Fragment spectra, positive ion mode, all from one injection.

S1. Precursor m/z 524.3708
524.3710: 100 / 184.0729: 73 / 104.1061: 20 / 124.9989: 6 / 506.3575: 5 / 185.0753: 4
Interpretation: Lipid: LPC 18:0 (C26H54NO7P, [M+H]+). RT = 5.6 min

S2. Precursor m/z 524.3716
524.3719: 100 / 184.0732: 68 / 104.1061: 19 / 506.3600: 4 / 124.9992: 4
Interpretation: Fragments: 506.3600 C26H53NO6P+, 184.0732 C5H15NO4P+, 124.9992 C2H6O4P+, 104.1061 C5H14NO+. Lipid: LPC 18:0 (C26H54NO7P, [M+H]+). RT = 5.7 min

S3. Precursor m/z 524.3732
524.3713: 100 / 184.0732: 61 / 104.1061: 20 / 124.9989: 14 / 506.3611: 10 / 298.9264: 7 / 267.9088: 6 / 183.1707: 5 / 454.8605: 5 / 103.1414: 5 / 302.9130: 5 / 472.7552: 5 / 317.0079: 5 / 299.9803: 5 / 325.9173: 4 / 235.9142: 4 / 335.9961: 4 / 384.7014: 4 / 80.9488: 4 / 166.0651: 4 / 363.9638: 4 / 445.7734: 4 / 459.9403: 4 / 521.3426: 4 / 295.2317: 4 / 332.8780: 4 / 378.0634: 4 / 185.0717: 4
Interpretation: lysophosphatidylcholine; LPC 18:0; C26H54NO7P; [M+H]+. RT = 5.9 min

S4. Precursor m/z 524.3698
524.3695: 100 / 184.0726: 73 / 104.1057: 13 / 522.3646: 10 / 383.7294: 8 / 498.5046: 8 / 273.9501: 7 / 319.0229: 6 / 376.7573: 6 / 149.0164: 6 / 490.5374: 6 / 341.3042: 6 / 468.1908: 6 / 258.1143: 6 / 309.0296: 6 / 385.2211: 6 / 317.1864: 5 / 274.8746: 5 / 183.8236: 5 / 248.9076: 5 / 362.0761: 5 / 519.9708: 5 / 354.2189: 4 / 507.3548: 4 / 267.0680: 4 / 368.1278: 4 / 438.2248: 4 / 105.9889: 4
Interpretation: Fragments are those of a lysophosphatidylcholine. Mass fits LPC 18:0, C26H54NO7P, as [M+H]+. RT = 5.9 min

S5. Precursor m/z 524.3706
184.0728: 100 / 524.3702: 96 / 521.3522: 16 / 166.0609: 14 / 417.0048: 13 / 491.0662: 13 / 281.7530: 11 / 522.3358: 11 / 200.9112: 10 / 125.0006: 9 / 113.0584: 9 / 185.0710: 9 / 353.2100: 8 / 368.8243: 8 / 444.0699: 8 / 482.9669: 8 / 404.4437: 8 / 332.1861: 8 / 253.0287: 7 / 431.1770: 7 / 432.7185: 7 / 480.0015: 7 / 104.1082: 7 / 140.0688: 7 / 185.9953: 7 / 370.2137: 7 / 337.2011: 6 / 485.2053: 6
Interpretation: Composition C26H55NO7P+; not identified further. Estimated probability 1.00. RT = 6.0 min

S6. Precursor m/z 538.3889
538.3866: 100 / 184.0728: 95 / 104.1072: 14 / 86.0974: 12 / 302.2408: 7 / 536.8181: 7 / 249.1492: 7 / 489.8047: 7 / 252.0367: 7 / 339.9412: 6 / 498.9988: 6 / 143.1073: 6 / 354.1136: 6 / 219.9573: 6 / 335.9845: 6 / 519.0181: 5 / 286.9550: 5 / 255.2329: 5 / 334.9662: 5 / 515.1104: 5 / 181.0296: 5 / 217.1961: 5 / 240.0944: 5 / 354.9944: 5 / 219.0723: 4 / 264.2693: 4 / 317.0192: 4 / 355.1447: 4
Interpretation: Peaks explained: 184.0728 C5H15NO4P+, 104.1072 C5H14NO+. Fragments are those of a lysophosphatidylcholine. Mass fits LPC 19:0, C27H56NO7P, as [M+H]+. RT = 6.0 min

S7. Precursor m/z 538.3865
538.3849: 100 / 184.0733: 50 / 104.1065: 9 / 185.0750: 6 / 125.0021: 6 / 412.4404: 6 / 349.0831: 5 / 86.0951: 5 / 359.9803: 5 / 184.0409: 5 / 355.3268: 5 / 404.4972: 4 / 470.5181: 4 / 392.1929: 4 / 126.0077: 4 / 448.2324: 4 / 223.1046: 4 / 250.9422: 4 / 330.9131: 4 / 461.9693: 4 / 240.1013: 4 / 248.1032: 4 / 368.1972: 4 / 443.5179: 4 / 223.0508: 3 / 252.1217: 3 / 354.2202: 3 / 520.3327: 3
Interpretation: LPC 19:0, C27H56NO7P, [M+H]+; lysophosphatidylcholine by its class-specific fragments. RT = 6.0 min

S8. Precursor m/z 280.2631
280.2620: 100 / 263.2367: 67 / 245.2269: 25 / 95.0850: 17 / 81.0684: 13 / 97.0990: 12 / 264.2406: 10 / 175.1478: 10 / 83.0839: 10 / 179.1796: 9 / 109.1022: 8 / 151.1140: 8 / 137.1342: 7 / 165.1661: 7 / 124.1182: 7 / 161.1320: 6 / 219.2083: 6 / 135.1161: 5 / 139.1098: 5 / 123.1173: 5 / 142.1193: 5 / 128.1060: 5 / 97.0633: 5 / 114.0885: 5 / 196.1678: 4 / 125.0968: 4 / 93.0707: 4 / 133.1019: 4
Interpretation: Composition C18H34NO+; not identified further. Estimated probability 0.99. RT = 6.1 min

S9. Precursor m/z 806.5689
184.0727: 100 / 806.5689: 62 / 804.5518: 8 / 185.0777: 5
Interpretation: phosphatidylcholine; PC 38:6; C46H80NO8P; [M+H]+. RT = 6.6 min

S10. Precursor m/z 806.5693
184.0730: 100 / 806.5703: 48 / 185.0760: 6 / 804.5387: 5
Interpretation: [M+H]+ of PC 38:6, C46H80NO8P (rule-based lipid annotation). RT = 6.6 min

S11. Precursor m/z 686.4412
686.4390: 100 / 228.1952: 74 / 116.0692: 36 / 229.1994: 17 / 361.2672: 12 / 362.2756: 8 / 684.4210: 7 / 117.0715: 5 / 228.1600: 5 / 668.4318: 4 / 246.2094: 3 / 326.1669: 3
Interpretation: No confident match or formula. RT = 6.8 min

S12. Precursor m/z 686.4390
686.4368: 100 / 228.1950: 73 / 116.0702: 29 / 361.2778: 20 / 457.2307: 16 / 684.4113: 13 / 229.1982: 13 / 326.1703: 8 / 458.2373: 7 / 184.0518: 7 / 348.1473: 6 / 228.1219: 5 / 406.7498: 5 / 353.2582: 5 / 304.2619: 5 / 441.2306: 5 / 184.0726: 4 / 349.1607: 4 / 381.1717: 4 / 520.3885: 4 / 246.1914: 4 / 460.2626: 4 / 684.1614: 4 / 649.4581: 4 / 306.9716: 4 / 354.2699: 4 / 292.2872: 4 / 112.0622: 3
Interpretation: No confident match or formula. RT = 6.8 min

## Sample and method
Organism or sample type: Mus musculus
Mass spectrometer: maXis
Health: autism spectrum disorder model
Dataset: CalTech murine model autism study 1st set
